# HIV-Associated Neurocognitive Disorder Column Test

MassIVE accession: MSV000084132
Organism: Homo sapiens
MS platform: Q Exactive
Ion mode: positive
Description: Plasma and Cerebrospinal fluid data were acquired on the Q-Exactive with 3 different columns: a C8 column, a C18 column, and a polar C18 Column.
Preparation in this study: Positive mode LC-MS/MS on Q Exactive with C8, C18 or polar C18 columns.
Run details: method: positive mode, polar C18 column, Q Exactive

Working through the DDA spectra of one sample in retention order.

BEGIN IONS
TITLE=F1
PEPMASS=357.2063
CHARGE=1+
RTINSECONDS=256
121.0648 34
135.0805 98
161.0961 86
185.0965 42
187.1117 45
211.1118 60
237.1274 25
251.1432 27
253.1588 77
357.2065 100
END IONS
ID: Composition C22H29O4+; not identified further. Likely class: Steroids and steroid derivatives.
Peak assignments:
- 121.0648: C8H9O+
- 135.0805: C9H11O+
- 161.0961: C11H13O+ loss of C11H16O3
- 185.0965: C13H13O+ loss of C9H16O3
- 187.1117: C13H15O+ loss of C9H14O3
- 211.1118: C15H15O+ loss of C7H14O3
- 237.1274: C17H17O+ loss of C5H12O3
- 251.1432: C18H19O+ loss of C4H10O3
- 253.1588: C18H21O+ loss of C4H8O3
- 357.2065: C22H29O4+ precursor

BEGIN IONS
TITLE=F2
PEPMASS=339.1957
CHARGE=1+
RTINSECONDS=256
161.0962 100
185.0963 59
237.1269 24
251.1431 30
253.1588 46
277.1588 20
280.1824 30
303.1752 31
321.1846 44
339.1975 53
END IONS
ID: Composition C22H27O3+; not identified further. Likely class: Steroids and steroid derivatives.
Peak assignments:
- 161.0962: C11H13O+ loss of C11H14O2
- 185.0963: C13H13O+ loss of C9H14O2
- 237.1269: C17H17O+ loss of C5H10O2
- 251.1431: C18H19O+ loss of C4H8O2
- 253.1588: C18H21O+ loss of C4H6O2
- 277.1588: C20H21O+ loss of C2H6O2
- 280.1824: C20H24O+•
- 303.1752: C22H23O+ loss of 2 H2O
- 321.1846: C22H25O2+ loss of H2O
- 339.1975: C22H27O3+ precursor

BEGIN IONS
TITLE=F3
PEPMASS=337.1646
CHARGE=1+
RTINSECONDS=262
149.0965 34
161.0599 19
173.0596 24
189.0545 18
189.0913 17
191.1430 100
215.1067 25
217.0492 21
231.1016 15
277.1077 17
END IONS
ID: C18H25O6+; most likely C18H24O6 as [M+H]+. No structure assigned.
Peak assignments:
- 149.0965: C10H13O+ loss of C8H12O5
- 161.0599: C10H9O2+ loss of C8H16O4
- 173.0596: C11H9O2+ loss of C7H16O4
- 189.0545: C11H9O3+ loss of C7H16O3
- 189.0913: C12H13O2+ loss of C6H12O4
- 191.1430: C13H19O+ loss of C5H6O5
- 215.1067: C14H15O2+ loss of C4H10O4
- 231.1016: C14H15O3+ loss of C4H10O3
- 277.1077: C15H17O5+ loss of C3H8O

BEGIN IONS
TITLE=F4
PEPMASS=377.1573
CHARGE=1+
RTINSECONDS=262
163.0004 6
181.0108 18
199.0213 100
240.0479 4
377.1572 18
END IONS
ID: C18H26NaO7+; most likely C18H26O7 as [M+Na]+. No structure assigned.
Peak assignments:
- 163.0004: C6H4NaO4+
- 181.0108: C6H6NaO5+ loss of C12H20O2
- 199.0213: C6H8NaO6+ loss of C12H18O
- 377.1572: C18H26NaO7+ precursor
Chance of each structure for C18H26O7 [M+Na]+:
- Propofol .beta.-Glucuronide, CC(C)c1cccc(C(C)C)c1OC1OC(C(=O)O)C(O)C(O)C1O 0.22
- something else 0.78

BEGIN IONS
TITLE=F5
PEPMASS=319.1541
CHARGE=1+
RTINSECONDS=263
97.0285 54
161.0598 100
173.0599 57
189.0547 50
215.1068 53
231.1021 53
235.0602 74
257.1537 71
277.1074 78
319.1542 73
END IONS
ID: C18H23O5+; most likely C18H22O5 as [M+H]+. No structure assigned.
Peak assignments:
- 97.0285: C5H5O2+
- 161.0598: C10H9O2+ loss of C8H14O3
- 173.0599: C11H9O2+ loss of C7H14O3
- 189.0547: C11H9O3+ loss of C7H14O2
- 215.1068: C14H15O2+ loss of C4H8O3
- 231.1021: C14H15O3+ loss of C4H8O2
- 235.0602: C12H11O5+ loss of C6H12
- 257.1537: C17H21O2+ loss of CH2O3
- 277.1074: C15H17O5+ loss of C3H6
- 319.1542: C18H23O5+ precursor

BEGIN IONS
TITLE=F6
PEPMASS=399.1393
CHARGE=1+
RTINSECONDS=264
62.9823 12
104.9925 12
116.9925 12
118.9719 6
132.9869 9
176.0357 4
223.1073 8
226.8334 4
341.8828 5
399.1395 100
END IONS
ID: Unknown.

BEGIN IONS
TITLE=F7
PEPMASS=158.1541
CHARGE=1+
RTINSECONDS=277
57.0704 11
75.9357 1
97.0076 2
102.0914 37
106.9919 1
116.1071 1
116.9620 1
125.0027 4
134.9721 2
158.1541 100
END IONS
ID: C9H20NO+; most likely C9H19NO as [M+H]+. No structure assigned.
Peak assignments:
- 57.0704: C4H9+ loss of C5H11NO
- 102.0914: C5H12NO+ loss of C4H8
- 158.1541: C9H20NO+ precursor

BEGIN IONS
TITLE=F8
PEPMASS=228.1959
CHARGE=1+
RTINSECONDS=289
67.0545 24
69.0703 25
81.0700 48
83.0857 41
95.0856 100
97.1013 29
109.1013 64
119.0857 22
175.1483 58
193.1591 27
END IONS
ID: Composition C13H26NO2+; not identified further. Likely class: Fatty Acyls.
Peak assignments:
- 67.0545: C5H7+ loss of C8H19NO2
- 69.0703: C5H9+ loss of C8H17NO2
- 81.0700: C6H9+ loss of C7H17NO2
- 83.0857: C6H11+ loss of C7H15NO2
- 95.0856: C7H11+ loss of C6H15NO2
- 97.1013: C7H13+ loss of C6H13NO2
- 109.1013: C8H13+ loss of C5H13NO2
- 119.0857: C9H11+ loss of C4H15NO2
- 175.1483: C13H19+ loss of 2 H2O + NH3
- 193.1591: C13H21O+ loss of H2O + NH3

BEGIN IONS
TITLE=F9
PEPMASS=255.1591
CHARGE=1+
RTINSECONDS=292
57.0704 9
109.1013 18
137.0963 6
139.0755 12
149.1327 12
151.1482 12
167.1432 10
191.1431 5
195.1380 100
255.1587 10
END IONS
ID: Composition C14H23O4+; not identified further.
Peak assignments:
- 57.0704: C4H9+ loss of C10H14O4
- 109.1013: C8H13+ loss of C6H10O4
- 137.0963: C9H13O+ loss of C5H10O3
- 139.0755: C8H11O2+ loss of C6H12O2
- 149.1327: C11H17+ loss of C3H6O4
- 151.1482: C11H19+ loss of C3H4O4
- 167.1432: C11H19O+ loss of C3H4O3
- 191.1431: C13H19O+ loss of CH2O2 + H2O
- 195.1380: C12H19O2+ loss of C2H4O2
- 255.1587: C14H23O4+ precursor

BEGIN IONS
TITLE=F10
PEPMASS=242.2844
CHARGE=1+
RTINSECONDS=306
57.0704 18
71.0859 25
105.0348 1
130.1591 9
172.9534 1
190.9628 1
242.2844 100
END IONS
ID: Composition C16H36N+; not identified further. Likely class: Organonitrogen compounds.
Peak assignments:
- 57.0704: C4H9+ loss of C12H27N
- 71.0859: C5H11+ loss of C11H25N
- 130.1591: C8H20N+ loss of C8H16
- 242.2844: C16H36N+ precursor

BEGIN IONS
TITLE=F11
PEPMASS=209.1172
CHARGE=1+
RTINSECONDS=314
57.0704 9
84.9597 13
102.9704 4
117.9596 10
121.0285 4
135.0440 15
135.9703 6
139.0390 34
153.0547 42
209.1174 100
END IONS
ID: Composition C12H17O3+; not identified further.
Peak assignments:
- 57.0704: C4H9+ loss of C8H8O3
- 121.0285: C7H5O2+ loss of C5H12O
- 135.0440: C8H7O2+ loss of C4H10O
- 139.0390: C7H7O3+ loss of C5H10
- 153.0547: C8H9O3+ loss of C4H8
- 209.1174: C12H17O3+ precursor
Chance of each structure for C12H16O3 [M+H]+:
- 1-(2,4-dihydroxyphenyl)-3-methylpentan-1-one, CCC(C)CC(=O)c1ccc(O)cc1O 0.14
- 1-(2,4-dihydroxyphenyl)-3,3-dimethylbutan-1-one, CC(C)(C)CC(=O)c1ccc(O)cc1O 0.03
- something else 0.83

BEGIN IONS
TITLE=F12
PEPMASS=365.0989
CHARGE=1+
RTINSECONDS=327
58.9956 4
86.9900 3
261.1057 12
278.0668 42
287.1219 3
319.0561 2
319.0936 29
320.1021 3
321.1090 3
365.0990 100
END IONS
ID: C17H21N2O3S2+; most likely C17H20N2O3S2 as [M+H]+. No structure assigned. Likely class: Carboxylic acids and derivatives.
Peak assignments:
- 58.9956: C2H3S+
- 86.9900: C3H3OS+
- 261.1057: C14H17N2OS+ loss of C3H4O2S
- 278.0668: C14H16NOS2+ loss of C3H5NO2
- 287.1219: C16H19N2OS+ loss of CH2O2S
- 319.0936: C16H19N2OS2+ loss of CH2O2
- 321.1090: C16H21N2OS2+ loss of CO2
- 365.0990: C17H21N2O3S2+ precursor

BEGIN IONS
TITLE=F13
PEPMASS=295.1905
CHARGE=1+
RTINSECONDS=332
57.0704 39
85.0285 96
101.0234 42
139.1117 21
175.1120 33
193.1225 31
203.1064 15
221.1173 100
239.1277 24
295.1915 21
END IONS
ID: C17H27O4+; most likely C17H26O4 as [M+H]+. No structure assigned.
Peak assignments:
- 57.0704: C4H9+
- 85.0285: C4H5O2+
- 101.0234: C4H5O3+ loss of C13H22O
- 139.1117: C9H15O+ loss of C8H12O3
- 175.1120: C12H15O+ loss of C5H12O3
- 193.1225: C12H17O2+ loss of C5H10O2
- 221.1173: C13H17O3+ loss of C4H10O
- 239.1277: C13H19O4+ loss of C4H8
- 295.1915: C17H27O4+ precursor

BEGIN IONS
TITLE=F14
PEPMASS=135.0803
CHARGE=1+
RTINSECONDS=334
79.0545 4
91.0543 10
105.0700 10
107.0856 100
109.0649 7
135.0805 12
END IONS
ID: Composition C9H11O+; not identified further. Likely class: Benzene and substituted derivatives.
Peak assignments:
- 91.0543: C7H7+ loss of C2H4O
- 105.0700: C8H9+ loss of CH2O
- 107.0856: C8H11+ loss of CO
- 109.0649: C7H9O+ loss of C2H2
- 135.0805: C9H11O+ precursor

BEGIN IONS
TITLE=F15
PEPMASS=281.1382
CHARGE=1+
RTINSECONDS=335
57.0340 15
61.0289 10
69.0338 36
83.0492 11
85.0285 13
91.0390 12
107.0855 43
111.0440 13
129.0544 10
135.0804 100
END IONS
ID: Composition C15H21O5+; not identified further.
Peak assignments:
- 57.0340: C3H5O+
- 61.0289: C2H5O2+
- 69.0338: C4H5O+
- 83.0492: C5H7O+ loss of C10H14O4
- 85.0285: C4H5O2+ loss of C11H16O3
- 91.0390: C3H7O3+ loss of C12H14O2
- 107.0855: C8H11+ loss of C7H10O5
- 111.0440: C6H7O2+ loss of C9H14O3
- 129.0544: C6H9O3+ loss of C9H12O2
- 135.0804: C9H11O+ loss of C6H10O4
Chance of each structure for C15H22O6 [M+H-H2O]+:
- Cc1ccc(C2OC(CO)C(O)C(C(O)CO)O2)cc1C 0.27
- Cc1ccc(C2OCC(O)C(C(O)C(O)CO)O2)cc1C 0.09
- Cc1ccc(C2OCC(O)C(C(O)C(O)CO)O2)c(C)c1 0.07
- something else 0.57

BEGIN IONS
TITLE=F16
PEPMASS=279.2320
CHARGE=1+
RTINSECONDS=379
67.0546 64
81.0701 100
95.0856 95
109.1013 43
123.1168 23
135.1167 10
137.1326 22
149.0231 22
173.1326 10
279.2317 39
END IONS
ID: Composition C18H31O2+; not identified further. Likely class: Fatty Acyls.
Peak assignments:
- 67.0546: C5H7+
- 81.0701: C6H9+ loss of C12H22O2
- 95.0856: C7H11+ loss of C11H20O2
- 109.1013: C8H13+ loss of C10H18O2
- 123.1168: C9H15+ loss of C9H16O2
- 135.1167: C10H15+ loss of C8H16O2
- 137.1326: C10H17+ loss of C8H14O2
- 279.2317: C18H31O2+ precursor

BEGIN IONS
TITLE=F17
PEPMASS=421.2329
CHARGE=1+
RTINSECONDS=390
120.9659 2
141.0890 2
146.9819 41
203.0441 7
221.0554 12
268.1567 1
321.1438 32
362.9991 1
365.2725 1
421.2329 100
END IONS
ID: C18H39NaO7P+; most likely C18H39O7P as [M+Na]+. No structure assigned. Likely class: Organic phosphoric acids and derivatives.
Peak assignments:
- 141.0890: C6H14NaO2+
- 146.9819: C2H5NaO4P+
- 203.0441: C6H13NaO4P+
- 221.0554: C6H15NaO5P+
- 321.1438: C12H27NaO6P+ loss of C6H12O
- 421.2329: C18H39NaO7P+ precursor
Chance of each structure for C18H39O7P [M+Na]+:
- Tri(butoxyethyl)phosphate, CCCCOCCOP(=O)(OCCOCCCC)OCCOCCCC 0.17
- something else 0.83

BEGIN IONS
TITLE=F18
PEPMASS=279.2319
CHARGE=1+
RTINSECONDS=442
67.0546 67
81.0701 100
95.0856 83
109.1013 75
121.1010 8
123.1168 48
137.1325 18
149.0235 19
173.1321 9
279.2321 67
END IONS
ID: Composition C18H31O2+; not identified further. Likely class: Fatty Acyls.
Peak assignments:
- 67.0546: C5H7+
- 81.0701: C6H9+ loss of C12H22O2
- 95.0856: C7H11+ loss of C11H20O2
- 109.1013: C8H13+ loss of C10H18O2
- 121.1010: C9H13+ loss of C9H18O2
- 123.1168: C9H15+ loss of C9H16O2
- 137.1325: C10H17+ loss of C8H14O2
- 279.2321: C18H31O2+ precursor

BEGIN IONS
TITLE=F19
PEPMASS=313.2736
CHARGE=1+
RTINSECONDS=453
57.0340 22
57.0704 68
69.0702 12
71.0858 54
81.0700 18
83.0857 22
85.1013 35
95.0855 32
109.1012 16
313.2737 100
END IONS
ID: Composition C19H37O3+; not identified further. Likely class: Glycerolipids.
Peak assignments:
- 57.0340: C3H5O+
- 57.0704: C4H9+
- 69.0702: C5H9+
- 71.0858: C5H11+
- 81.0700: C6H9+
- 83.0857: C6H11+
- 85.1013: C6H13+
- 95.0855: C7H11+
- 109.1012: C8H13+
- 313.2737: C19H37O3+ precursor

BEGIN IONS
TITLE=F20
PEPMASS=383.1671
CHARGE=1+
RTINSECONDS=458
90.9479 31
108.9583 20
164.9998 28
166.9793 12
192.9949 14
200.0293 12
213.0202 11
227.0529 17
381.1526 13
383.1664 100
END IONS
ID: No confident match or formula.

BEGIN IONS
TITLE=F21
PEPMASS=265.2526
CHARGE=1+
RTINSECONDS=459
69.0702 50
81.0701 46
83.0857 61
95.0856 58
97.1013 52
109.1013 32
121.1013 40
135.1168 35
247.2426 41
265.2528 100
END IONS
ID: Composition C18H33O+; not identified further. Likely class: Fatty Acyls.
Peak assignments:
- 69.0702: C5H9+ loss of C13H24O
- 81.0701: C6H9+ loss of C12H24O
- 83.0857: C6H11+ loss of C12H22O
- 95.0856: C7H11+ loss of C11H22O
- 97.1013: C7H13+ loss of C11H20O
- 109.1013: C8H13+ loss of C10H20O
- 121.1013: C9H13+ loss of C9H20O
- 135.1168: C10H15+ loss of C8H18O
- 247.2426: C18H31+ loss of H2O
- 265.2528: C18H33O+ precursor

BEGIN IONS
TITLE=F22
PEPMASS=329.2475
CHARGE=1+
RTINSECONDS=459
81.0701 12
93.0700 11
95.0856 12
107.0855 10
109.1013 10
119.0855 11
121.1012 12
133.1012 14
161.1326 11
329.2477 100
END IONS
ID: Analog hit: FA 20:4;O | [M+H-H2O]+ | delta +26.0157 | +C2H2. 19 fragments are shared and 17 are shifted. Ion formula C22H33O2+. Suggests C2H2 more (two carbons and a double bond). The formula is firmer than the structure.
Peak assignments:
- 81.0701: C6H9+
- 93.0700: C7H9+
- 95.0856: C7H11+
- 107.0855: C8H11+
- 109.1013: C8H13+
- 119.0855: C9H11+
- 121.1012: C9H13+
- 133.1012: C10H13+ loss of C12H20O2
- 161.1326: C12H17+ loss of C10H16O2
- 329.2477: C22H33O2+ precursor

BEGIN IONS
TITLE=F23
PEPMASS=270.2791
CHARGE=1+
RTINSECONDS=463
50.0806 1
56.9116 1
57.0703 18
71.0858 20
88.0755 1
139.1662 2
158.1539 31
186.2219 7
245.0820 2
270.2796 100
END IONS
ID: C17H36NO+; most likely C17H35NO as [M+H]+. No structure assigned.
Peak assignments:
- 57.0703: C4H9+
- 71.0858: C5H11+ loss of C12H25NO
- 88.0755: C4H10NO+ loss of C13H26
- 158.1539: C9H20NO+ loss of C8H16
- 186.2219: C12H28N+ loss of C5H8O
- 270.2796: C17H36NO+ precursor
Chance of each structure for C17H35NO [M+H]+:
- N,N-bis(2-ethylhexyl)formamide, CCCCC(CC)CN(C=O)CC(CC)CCCC 0.28
- N,N-dioctylformamide, CCCCCCCCN(C=O)CCCCCCCC 0.06
- N-octylnonanamide, CCCCCCCCNC(=O)CCCCCCCC 0.04
- something else 0.62

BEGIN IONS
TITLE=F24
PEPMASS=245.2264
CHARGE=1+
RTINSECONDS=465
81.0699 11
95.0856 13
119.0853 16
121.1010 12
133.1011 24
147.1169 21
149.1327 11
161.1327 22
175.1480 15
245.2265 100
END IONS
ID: Composition C18H29+; not identified further.
Peak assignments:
- 81.0699: C6H9+ loss of C12H20
- 95.0856: C7H11+ loss of C11H18
- 119.0853: C9H11+ loss of C9H18
- 121.1010: C9H13+ loss of C9H16
- 133.1011: C10H13+ loss of C8H16
- 147.1169: C11H15+ loss of C7H14
- 149.1327: C11H17+ loss of C7H12
- 161.1327: C12H17+ loss of C6H12
- 175.1480: C13H19+ loss of C5H10
- 245.2265: C18H29+ precursor

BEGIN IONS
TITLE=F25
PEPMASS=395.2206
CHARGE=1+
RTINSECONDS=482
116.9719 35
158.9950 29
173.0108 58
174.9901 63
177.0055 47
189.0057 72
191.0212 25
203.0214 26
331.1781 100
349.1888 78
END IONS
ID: Not annotated.

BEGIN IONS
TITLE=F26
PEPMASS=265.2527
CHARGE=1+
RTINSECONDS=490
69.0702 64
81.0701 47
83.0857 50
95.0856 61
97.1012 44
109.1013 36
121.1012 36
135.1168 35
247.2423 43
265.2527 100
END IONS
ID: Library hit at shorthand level: FA 18:1 | C18H34O2 | [M+H-H2O]+. The chain is known only by its carbons and double bonds. Compound class: fatty acid.
Peak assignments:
- 69.0702: C5H9+ loss of C13H24O
- 81.0701: C6H9+ loss of C12H24O
- 83.0857: C6H11+ loss of C12H22O
- 95.0856: C7H11+ loss of C11H22O
- 97.1012: C7H13+ loss of C11H20O
- 109.1013: C8H13+ loss of C10H20O
- 121.1012: C9H13+ loss of C9H20O
- 135.1168: C10H15+ loss of C8H18O
- 247.2423: C18H31+ loss of H2O
- 265.2527: C18H33O+ precursor

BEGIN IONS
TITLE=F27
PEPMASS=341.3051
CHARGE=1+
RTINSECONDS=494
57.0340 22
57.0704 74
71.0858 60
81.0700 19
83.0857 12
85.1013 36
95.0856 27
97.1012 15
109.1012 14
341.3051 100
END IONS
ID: Composition C21H41O3+; not identified further. Likely class: Glycerolipids.
Peak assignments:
- 57.0340: C3H5O+
- 57.0704: C4H9+
- 71.0858: C5H11+
- 81.0700: C6H9+
- 83.0857: C6H11+
- 85.1013: C6H13+
- 95.0856: C7H11+
- 97.1012: C7H13+
- 109.1012: C8H13+
- 341.3051: C21H41O3+ precursor

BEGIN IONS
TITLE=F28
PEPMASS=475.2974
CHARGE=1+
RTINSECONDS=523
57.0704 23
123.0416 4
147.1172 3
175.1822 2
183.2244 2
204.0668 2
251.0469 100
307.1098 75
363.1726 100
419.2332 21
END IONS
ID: C28H44O4P+; most likely C28H43O4P as [M+H]+. No structure assigned. Likely class: Organic phosphoric acids and derivatives.
Peak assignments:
- 57.0704: C4H9+
- 251.0469: C12H12O4P+
- 307.1098: C16H20O4P+ loss of C12H24
- 363.1726: C20H28O4P+ loss of C8H16
Chance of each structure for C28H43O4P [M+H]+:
- bis(2,4-ditert-butylphenyl) hydrogen phosphate, CC(C)(C)c1ccc(OP(=O)(O)Oc2ccc(C(C)(C)C)cc2C(C)(C)C)c(C(C)(C)C)c1 0.35
- something else 0.65

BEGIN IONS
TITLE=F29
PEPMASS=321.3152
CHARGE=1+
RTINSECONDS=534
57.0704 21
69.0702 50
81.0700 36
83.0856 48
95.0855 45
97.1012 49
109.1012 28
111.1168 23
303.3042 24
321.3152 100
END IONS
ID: Composition C22H41O+; not identified further. Likely class: Fatty Acyls.
Peak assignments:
- 57.0704: C4H9+
- 69.0702: C5H9+
- 81.0700: C6H9+
- 83.0856: C6H11+
- 95.0855: C7H11+
- 97.1012: C7H13+
- 109.1012: C8H13+
- 111.1168: C8H15+
- 303.3042: C22H39+ loss of H2O
- 321.3152: C22H41O+ precursor

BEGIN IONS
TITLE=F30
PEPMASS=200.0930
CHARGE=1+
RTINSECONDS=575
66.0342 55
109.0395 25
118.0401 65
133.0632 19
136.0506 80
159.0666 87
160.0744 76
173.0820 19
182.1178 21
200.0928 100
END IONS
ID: Composition C10H10N5+; not identified further.
Peak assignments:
- 66.0342: C4H4N+ loss of C6H6N4
- 118.0401: C6H4N3+ loss of C4H6N2
- 133.0632: C7H7N3+•
- 159.0666: C8H7N4+ loss of C2H3N
- 160.0744: C8H8N4+•
- 173.0820: C9H9N4+ loss of HCN
- 200.0928: C10H10N5+ precursor
